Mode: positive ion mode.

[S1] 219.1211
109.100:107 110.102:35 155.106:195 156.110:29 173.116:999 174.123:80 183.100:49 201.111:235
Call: Likely formula C10H18O5 ([M+H]+, ion C10H19O5+). Observed at 2.8 min.
Assigned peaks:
  201.111: C10H17O4+ (H2O lost)
  183.100: C10H15O3+ (2 H2O lost)
  173.116: C9H17O3+ (CH2O2 lost)
  155.106: C9H15O2+ (CH2O2 + H2O lost)
  109.100: C8H13+ (C2H6O5 lost)
Ranked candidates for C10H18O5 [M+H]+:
  2-Hydroxydecanedioic acid, O=C(O)CCCCCCCC(O)C(=O)O: 0.29
  other: 0.71

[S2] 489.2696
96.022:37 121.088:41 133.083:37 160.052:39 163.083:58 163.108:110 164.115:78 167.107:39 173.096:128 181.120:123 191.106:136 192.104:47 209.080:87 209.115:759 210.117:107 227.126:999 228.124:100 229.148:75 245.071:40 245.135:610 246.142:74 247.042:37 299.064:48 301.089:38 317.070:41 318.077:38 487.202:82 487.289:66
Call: Composition C24H41O10+; not identified further. Observed at 3.2 min.
Assigned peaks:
  245.135: C19H17+
  227.126: C12H19O4+
  209.115: C12H17O3+
  209.080: C11H13O4+
  191.106: C12H15O2+
  173.096: C12H13O+

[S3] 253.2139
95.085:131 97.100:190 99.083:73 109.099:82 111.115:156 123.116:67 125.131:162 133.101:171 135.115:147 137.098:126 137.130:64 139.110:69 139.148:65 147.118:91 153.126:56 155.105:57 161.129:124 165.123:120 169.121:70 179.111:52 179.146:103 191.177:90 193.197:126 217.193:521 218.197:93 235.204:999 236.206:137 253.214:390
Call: Composition C16H29O2+; not identified further. Observed at 5.5 min.
Assigned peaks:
  253.214: precursor
  235.204: C16H27O+ (H2O lost)
  217.193: C16H25+ (2 H2O lost)
  193.197: C14H25+ (C2H4O2 lost)
  169.121: C10H17O2+ (C6H12 lost)
  155.105: C9H15O2+ (C7H14 lost)
  153.126: C10H17O+ (C6H12O lost)
  139.148: C10H19+ (C6H10O2 lost)
  139.110: C9H15O+ (C7H14O lost)
  137.098: C9H13O+ (C7H16O lost)
  135.115: C10H15+ (C6H14O2 lost)
  133.101: C10H13+ (C6H16O2 lost)
  125.131: C9H17+ (C7H12O2 lost)
  123.116: C9H15+ (C7H14O2 lost)
  111.115: C8H15+ (C8H14O2 lost)
  97.100: C7H13+ (C9H16O2 lost)
  95.085: C7H11+ (C9H18O2 lost)

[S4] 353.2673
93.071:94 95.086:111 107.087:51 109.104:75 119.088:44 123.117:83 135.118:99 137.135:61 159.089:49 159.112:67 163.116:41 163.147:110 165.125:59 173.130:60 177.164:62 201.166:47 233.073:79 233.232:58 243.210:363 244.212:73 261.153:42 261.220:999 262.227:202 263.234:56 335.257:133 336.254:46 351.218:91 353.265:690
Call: Likely formula C21H36O4 ([M+H]+, ion C21H37O4+). Likely class: Fatty Acyls. Observed at 5.6 min.
Assigned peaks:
  353.265: precursor
  335.257: C21H35O3+ (H2O lost)
  261.220: C18H29O+ (C3H8O3 lost)
  243.210: C18H27+ (C3H10O4 lost)
  177.164: C13H21+ (C8H16O4 lost)
  163.147: C12H19+ (C9H18O4 lost)
  135.118: C10H15+
  123.117: C9H15+
  107.087: C8H11+
  95.086: C7H11+
  93.071: C7H9+

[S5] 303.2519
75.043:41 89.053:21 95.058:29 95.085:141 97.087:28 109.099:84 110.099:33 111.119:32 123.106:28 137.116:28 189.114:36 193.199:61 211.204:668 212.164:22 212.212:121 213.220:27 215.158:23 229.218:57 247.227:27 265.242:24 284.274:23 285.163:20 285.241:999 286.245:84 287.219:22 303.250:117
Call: Level 3: C17H34O4 | [M+H]+ | MG 14:0 or isomer. (monoacylglycerol). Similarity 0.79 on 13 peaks. Observed at 6.5 min.
Assigned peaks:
  303.250: precursor
  285.241: C17H33O3+ (H2O lost)
  247.227: C14H31O3+ (C3H4O lost)
  229.218: C14H29O2+ (C3H6O2 lost)
  211.204: C14H27O+ (C3H8O3 lost)
  95.085: C7H11+
  75.043: C3H7O2+

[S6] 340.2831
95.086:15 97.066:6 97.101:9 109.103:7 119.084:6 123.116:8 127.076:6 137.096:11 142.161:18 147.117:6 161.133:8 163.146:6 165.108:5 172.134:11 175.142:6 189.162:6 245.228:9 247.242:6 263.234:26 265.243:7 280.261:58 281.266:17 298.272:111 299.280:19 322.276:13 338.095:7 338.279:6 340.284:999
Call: Composition C20H38NO3+; not identified further. Observed at 6.7 min.
Assigned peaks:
  322.276: C20H36NO2+ (H2O lost)
  298.272: C18H36NO2+ (C2H2O lost)
  280.261: C18H34NO+ (C2H4O2 lost)
  247.242: C18H31+ (C2H7NO3 lost)
  245.228: C18H29+ (C2H9NO3 lost)
  172.134: C9H18NO2+ (C11H20O lost)
  163.146: C12H19+ (C8H19NO3 lost)
  161.133: C12H17+ (C8H21NO3 lost)
  147.117: C11H15+ (C9H23NO3 lost)
  142.161: C9H20N+ (C11H18O3 lost)
  137.096: C9H13O+
  127.076: C7H11O2+
  123.116: C9H15+
  119.084: C9H11+
  97.101: C7H13+
  97.066: C6H9O+
  95.086: C7H11+

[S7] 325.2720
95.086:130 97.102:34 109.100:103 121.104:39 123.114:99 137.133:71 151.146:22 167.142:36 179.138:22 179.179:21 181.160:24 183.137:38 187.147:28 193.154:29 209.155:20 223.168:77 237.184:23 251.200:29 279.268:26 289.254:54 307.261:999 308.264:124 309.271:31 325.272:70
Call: Composition C20H37O3+; not identified further. Observed at 6.9 min.
Assigned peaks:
  325.272: precursor
  307.261: C20H35O2+ (H2O lost)
  289.254: C20H33O+ (2 H2O lost)
  223.168: C14H23O2+ (C6H14O lost)
  137.133: C10H17+ (C10H20O3 lost)
  109.100: C8H13+
  95.086: C7H11+

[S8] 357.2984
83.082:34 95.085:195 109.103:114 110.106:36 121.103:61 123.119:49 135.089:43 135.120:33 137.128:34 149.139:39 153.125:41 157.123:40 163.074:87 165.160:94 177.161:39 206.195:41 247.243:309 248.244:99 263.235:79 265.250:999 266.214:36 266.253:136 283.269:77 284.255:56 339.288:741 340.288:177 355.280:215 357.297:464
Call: [M+H]+ of C21H40O4. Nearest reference: MG 18:1; the fit is partial. Class: monoacylglycerol. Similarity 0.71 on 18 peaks. Observed at 7.3 min.
Assigned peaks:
  357.297: precursor
  339.288: C21H39O3+ (H2O lost)
  265.250: C18H33O+ (C3H8O3 lost)
  247.243: C18H31+ (C3H10O4 lost)
  123.119: C9H15+
  121.103: C9H13+
  109.103: C8H13+
  95.085: C7H11+

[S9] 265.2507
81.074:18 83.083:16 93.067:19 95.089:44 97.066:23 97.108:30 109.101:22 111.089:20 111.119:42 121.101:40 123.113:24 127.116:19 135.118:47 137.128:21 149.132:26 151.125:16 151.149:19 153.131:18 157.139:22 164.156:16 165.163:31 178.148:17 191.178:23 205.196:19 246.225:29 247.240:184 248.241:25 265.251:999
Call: Composition C18H33O+; not identified further. Observed at 7.3 min.
Assigned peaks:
  265.251: precursor
  247.240: C18H31+ (H2O lost)
  205.196: C15H25+ (C3H8O lost)
  191.178: C14H23+ (C4H10O lost)
  165.163: C12H21+ (C6H12O lost)
  151.149: C11H19+ (C7H14O lost)
  149.132: C11H17+ (C7H16O lost)
  135.118: C10H15+ (C8H18O lost)
  121.101: C9H13+ (C9H20O lost)
  109.101: C8H13+ (C10H20O lost)
  97.066: C6H9O+ (C12H24 lost)

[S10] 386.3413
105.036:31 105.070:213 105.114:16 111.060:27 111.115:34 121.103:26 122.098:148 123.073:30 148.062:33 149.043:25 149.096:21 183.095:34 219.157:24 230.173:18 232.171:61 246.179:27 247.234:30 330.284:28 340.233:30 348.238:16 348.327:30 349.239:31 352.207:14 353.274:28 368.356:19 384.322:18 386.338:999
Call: Likely formula C26H43NO ([M+H]+, ion C26H44NO+). Likely class: Fatty Acyls. Observed at 8.2 min.
Assigned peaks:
  386.338: precursor
  348.327: C23H42NO+ (C3H2 lost)
  232.171: C15H22NO+ (C11H22 lost)
  149.096: C10H13O+
  122.098: C8H12N+
  121.103: C9H13+
  105.070: C8H9+

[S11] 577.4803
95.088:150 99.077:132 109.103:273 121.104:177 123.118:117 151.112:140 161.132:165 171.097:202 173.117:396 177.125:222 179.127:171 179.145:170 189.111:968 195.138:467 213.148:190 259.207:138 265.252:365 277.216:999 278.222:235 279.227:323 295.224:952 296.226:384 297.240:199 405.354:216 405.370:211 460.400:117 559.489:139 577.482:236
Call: Composition C36H65O5+; not identified further. Observed at 8.4 min.
Assigned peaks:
  577.482: precursor
  405.370: C27H49O2+ (C9H16O3 lost)
  405.354: C23H49O5+ (C13H16 lost)
  297.240: C18H33O3+
  295.224: C18H31O3+
  277.216: C18H29O2+
  265.252: C18H33O+
  259.207: C18H27O+
  213.148: C12H21O3+
  195.138: C12H19O2+
  189.111: C9H17O4+
  179.145: C12H19O+
  179.127: C8H19O4+
  173.117: C9H17O3+
  161.132: C12H17+
  151.112: C10H15O+
  123.118: C9H15+

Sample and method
Source: Homo sapiens
MS platform: maXis
Preparation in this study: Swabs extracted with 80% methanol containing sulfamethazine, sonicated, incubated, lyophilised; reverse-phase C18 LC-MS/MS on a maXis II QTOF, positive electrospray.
Run details: treatment: decomposition of donor body outdoors; clinical group: deceased; material: skin swab; extract: 80% methanol; method: reverse phase C18, positive ESI, maXis II
Data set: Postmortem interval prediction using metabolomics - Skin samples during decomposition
